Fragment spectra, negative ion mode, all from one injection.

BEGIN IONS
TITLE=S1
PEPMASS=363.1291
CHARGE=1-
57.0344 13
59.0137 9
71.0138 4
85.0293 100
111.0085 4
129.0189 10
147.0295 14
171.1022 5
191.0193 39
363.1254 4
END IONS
Likely formula C15H24O10 ([M-H]-, ion C15H23O10-).
Peak formulas, by exact mass: 57.0344 C3H5O-; 59.0137 C2H3O2-; 71.0138 C3H3O2-; 85.0293 C4H5O2-; 111.0085 C5H3O3-; 129.0189 C5H5O4-; 147.0295 C5H7O5-; 171.1022 C9H15O3-; 191.0193 C6H7O7-; 363.1254 C15H23O10- (precursor)

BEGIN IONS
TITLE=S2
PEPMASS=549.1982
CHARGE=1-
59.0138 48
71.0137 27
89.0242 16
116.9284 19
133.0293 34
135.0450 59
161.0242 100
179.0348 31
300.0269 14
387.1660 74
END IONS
Composition C27H33O12-; not identified further.
Peak formulas, by exact mass: 59.0138 C2H3O2-; 71.0137 C3H3O2-; 89.0242 C3H5O3-; 133.0293 C8H5O2-; 135.0450 C8H7O2-; 161.0242 C9H5O3-; 179.0348 C9H7O4-; 300.0269 C15H8O7-•; 387.1660 C18H27O9-

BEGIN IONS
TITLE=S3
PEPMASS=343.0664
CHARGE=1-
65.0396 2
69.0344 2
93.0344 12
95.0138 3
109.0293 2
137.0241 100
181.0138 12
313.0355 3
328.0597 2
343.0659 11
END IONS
Likely formula C14H16O10 ([M-H]-, ion C14H15O10-).
Chance of each structure for C14H16O10 [M-H]-: O=C(O)c1cc(OC2OC(CO)C(O)C(O)C2O)cc(C(=O)O)c1, p=10%; O=C(O)C=Cc1cc(OC2OC(CO)C(O)C(O)C2O)cc(=O)o1 (in silico), p=8%; something else, p=82%
Peak formulas, by exact mass: 93.0344 C6H5O-; 137.0241 C7H5O3-; 181.0138 C8H5O5-; 343.0659 C14H15O10- (precursor)

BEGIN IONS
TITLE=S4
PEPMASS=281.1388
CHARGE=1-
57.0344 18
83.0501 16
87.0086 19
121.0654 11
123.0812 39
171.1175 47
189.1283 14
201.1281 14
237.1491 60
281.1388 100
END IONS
Composition C15H21O5-; not identified further. Class: Prenol lipids. May be an in-source fragment.
Peak formulas, by exact mass: 57.0344 C3H5O-; 83.0501 C5H7O-; 87.0086 C3H3O3-; 121.0654 C8H9O-; 123.0812 C8H11O-; 171.1175 C13H15-; 189.1283 C13H17O-; 201.1281 C14H17O-; 237.1491 C14H21O3-; 281.1388 C15H21O5- (precursor)

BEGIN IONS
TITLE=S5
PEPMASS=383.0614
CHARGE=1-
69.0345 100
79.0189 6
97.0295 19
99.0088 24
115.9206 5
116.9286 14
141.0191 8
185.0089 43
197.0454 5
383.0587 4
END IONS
Likely formula C16H16O11 ([M-H]-, ion C16H15O11-).
Peak formulas, by exact mass: 69.0345 C4H5O-; 79.0189 C5H3O-; 97.0295 C5H5O2-; 99.0088 C4H3O3-; 141.0191 C6H5O4-; 185.0089 C7H5O6-; 197.0454 C9H9O5-; 383.0587 C16H15O11- (precursor)

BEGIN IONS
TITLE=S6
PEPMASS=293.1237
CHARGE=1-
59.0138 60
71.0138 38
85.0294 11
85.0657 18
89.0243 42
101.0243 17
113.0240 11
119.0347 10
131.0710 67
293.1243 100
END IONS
Likely formula C12H22O8 ([M-H]-, ion C12H21O8-).
Peak formulas, by exact mass: 59.0138 C2H3O2-; 71.0138 C3H3O2-; 85.0294 C4H5O2-; 85.0657 C5H9O-; 89.0243 C3H5O3-; 101.0243 C4H5O3-; 113.0240 C5H5O3-; 119.0347 C4H7O4-; 131.0710 C6H11O3-; 293.1243 C12H21O8- (precursor)

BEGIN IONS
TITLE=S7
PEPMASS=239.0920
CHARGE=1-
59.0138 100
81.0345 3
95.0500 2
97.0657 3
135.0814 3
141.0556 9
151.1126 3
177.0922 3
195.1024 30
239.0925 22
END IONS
Likely formula C12H16O5 ([M-H]-, ion C12H15O5-).
Chance of each structure for C12H16O5 [M-H]-: O=C(O)CC=CCC1C(=O)CCC1CC(=O)O (in silico), p=12%; 2-carboxyethyl-5-furanpentanoic acid, O=C(O)CCCCc1ccc(CCC(=O)O)o1, p=7%; O=C(O)CC1CCC2OC3CC2(CCC3=O)O1, p=7%; O=C(O)CC1CCC2OC3CC2(CC2OC23)O1, p=5%; 3-methyl-5-carboxypropyl-2-furanpropanoic acid, Cc1cc(CCCC(=O)O)oc1CCC(=O)O, p=3%; something else, p=66%
Peak formulas, by exact mass: 59.0138 C2H3O2-; 141.0556 C7H9O3-; 195.1024 C11H15O3-; 239.0925 C12H15O5- (precursor)

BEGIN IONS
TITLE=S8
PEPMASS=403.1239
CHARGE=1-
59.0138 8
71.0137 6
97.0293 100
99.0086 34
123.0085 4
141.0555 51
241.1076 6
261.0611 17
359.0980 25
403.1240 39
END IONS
Likely formula C17H24O11 ([M-H]-, ion C17H23O11-).
Peak formulas, by exact mass: 59.0138 C2H3O2-; 71.0137 C3H3O2-; 97.0293 C5H5O2-; 99.0086 C4H3O3-; 141.0555 C7H9O3-; 241.1076 C12H17O5-; 261.0611 C10H13O8-; 359.0980 C15H19O10-; 403.1240 C17H23O11- (precursor)
